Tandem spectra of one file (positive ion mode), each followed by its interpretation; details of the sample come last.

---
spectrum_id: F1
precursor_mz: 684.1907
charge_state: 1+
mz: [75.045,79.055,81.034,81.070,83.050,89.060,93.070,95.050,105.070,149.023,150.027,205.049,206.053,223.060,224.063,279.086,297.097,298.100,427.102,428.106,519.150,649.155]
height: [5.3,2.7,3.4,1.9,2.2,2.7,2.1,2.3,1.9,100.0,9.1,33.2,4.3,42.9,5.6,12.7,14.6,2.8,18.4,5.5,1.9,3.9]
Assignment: Peaks explained: 427.102 C22H19O9+, 223.060 C11H11O5+, 205.049 C11H9O4+, 149.023 C8H5O3+. Ion C33H34NO15+, likely [M+NH4]+ of C33H30O15; structure open. tR 4.1 min.
Ranked candidates for C33H30O15 [M+NH4]+: O=C(O)c1ccccc1C(=O)OCC(O)COC(=O)c1ccccc1C(=O)OCC(O)COC(=O)c1ccccc1C(=O)OCC1CO1 (in silico) (0.15); not listed (0.85)

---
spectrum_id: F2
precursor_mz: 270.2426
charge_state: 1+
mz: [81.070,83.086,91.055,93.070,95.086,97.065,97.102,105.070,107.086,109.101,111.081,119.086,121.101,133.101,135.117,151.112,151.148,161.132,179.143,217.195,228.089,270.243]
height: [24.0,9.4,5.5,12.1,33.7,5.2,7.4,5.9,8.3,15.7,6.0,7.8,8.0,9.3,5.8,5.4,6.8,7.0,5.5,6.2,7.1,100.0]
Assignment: Peaks explained: 95.086 C7H11+, 81.070 C6H9+. Tentative composition C16H32NO2+. tR 4.2 min.

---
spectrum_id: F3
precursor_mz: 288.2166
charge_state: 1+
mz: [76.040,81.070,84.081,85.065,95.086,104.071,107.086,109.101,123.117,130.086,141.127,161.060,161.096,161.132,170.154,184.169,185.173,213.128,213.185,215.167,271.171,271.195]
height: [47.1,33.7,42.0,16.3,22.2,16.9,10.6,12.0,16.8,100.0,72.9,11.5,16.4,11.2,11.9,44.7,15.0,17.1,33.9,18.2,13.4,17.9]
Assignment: Peaks explained: 213.185 C13H25O2+, 184.169 C11H22NO+, 141.127 C9H17O+, 130.086 C6H12NO2+, 84.081 C5H10N+, 76.040 C2H6NO2+. Ion formula C15H30NO4+; adduct and structure open. tR 3.9 min.

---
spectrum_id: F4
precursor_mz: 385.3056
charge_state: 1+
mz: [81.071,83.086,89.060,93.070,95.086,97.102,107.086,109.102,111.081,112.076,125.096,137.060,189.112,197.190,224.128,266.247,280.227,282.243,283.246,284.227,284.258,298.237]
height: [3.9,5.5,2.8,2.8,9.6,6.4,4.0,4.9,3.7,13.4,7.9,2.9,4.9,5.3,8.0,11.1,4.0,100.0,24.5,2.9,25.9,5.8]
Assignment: Main product ions: 284.258 C17H34NO2+, 282.243 C17H32NO2+. Ion formula C21H41N2O4+; adduct and structure open. tR 4.2 min.

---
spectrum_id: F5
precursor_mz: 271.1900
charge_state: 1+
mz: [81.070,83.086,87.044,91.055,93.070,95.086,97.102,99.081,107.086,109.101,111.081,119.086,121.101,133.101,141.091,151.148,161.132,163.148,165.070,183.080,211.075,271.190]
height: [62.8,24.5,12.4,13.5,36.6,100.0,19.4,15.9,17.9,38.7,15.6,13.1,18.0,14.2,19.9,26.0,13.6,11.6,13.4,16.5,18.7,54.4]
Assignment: Peaks explained: 109.101 C8H13+, 95.086 C7H11+, 93.070 C7H9+, 81.070 C6H9+. Ion C15H27O4+, likely [M+H]+ of C15H26O4; structure open. tR 4.0 min.
Ranked candidates for C15H26O4 [M+H]+: methyl 12-acetyloxydodec-10-enoate, COC(=O)CCCCCCCCC=CCOC(C)=O (0.12); not listed (0.88)

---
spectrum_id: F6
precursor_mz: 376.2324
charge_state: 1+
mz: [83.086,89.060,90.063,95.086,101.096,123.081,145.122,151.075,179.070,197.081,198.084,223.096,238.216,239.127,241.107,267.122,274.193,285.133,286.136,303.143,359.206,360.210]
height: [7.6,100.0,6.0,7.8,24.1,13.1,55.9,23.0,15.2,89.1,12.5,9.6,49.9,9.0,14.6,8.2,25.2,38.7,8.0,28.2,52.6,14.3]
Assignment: Main product ions: 359.206 C18H31O7+, 197.081 C10H13O4+, 145.122 C8H17O2+, 89.060 C4H9O2+. Ion formula C18H34NO7+; adduct and structure open. tR 4.2 min.

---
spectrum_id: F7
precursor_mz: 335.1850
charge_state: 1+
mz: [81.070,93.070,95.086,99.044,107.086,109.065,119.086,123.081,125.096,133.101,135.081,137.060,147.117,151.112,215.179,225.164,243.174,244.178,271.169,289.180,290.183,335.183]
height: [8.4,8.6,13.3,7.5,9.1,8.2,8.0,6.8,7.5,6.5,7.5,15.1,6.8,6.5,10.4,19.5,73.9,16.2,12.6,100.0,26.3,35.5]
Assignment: Fragments: 289.180 C18H25O3+, 243.174 C17H23O+. Ion formula C19H27O5+; adduct and structure open. tR 3.9 min.

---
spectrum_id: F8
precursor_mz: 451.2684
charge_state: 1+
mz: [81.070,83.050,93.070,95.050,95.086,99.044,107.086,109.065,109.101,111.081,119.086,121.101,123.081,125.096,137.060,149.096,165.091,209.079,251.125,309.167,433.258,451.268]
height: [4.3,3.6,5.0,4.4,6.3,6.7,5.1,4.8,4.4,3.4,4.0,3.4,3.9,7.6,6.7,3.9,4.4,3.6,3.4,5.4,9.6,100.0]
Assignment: Fragments: 433.258 C25H37O6+, 137.060 C8H9O2+, 125.096 C8H13O+, 107.086 C8H11+, 99.044 C5H7O2+, 95.086 C7H11+. Formula only (level 4): ion C25H39O7+; adduct uncertain. tR 3.8 min.

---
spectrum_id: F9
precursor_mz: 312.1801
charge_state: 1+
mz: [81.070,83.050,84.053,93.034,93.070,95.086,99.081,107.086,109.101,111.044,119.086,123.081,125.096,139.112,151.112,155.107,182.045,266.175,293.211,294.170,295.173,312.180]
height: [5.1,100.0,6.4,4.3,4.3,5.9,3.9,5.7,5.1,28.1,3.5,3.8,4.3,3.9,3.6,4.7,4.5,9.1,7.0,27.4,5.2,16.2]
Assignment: Assigned ions: 111.044 C6H7O2+, 83.050 C5H7O+. Ion formula C16H26NO5+; adduct and structure open. tR 4.1 min.

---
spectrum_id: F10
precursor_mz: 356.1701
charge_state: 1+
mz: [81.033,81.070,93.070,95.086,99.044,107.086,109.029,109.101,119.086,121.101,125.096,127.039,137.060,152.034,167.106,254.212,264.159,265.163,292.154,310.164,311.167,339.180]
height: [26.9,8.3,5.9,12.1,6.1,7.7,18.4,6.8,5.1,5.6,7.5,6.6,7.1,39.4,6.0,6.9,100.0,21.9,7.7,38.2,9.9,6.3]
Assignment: Main product ions: 310.164 C16H24NO5+, 264.159 C15H22NO3+, 152.034 C7H6NO3+, 81.033 C5H5O+. Ion formula C17H26NO7+; adduct and structure open. tR 4.1 min.

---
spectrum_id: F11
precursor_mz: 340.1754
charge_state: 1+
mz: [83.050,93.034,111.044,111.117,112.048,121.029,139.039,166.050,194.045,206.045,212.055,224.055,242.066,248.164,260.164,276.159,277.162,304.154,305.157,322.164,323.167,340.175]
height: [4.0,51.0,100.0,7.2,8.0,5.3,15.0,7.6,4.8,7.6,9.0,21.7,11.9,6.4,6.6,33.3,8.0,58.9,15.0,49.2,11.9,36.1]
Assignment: Main product ions: 322.164 C17H24NO5+, 304.154 C17H22NO4+, 276.159 C16H22NO3+, 224.055 C10H10NO5+, 111.044 C6H7O2+, 93.034 C6H5O+. Ion formula C17H26NO6+; adduct and structure open. tR 4.2 min.

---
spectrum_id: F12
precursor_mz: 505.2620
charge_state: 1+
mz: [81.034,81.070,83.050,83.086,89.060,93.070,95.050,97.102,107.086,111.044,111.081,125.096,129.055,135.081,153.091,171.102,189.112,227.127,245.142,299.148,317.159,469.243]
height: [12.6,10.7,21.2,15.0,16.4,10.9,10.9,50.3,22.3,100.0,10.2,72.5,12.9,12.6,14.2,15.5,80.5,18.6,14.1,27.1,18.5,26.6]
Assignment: Ion C24H41O11+, likely [M+H]+ of C24H40O11; structure open. tR 3.8 min.

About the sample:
Listed for the study as a whole: Homo sapiens, environmental samples
MS platform: Orbitrap (Q-Exactive)
Study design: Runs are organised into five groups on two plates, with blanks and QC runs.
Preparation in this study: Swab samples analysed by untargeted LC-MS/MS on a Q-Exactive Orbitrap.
Material: swab
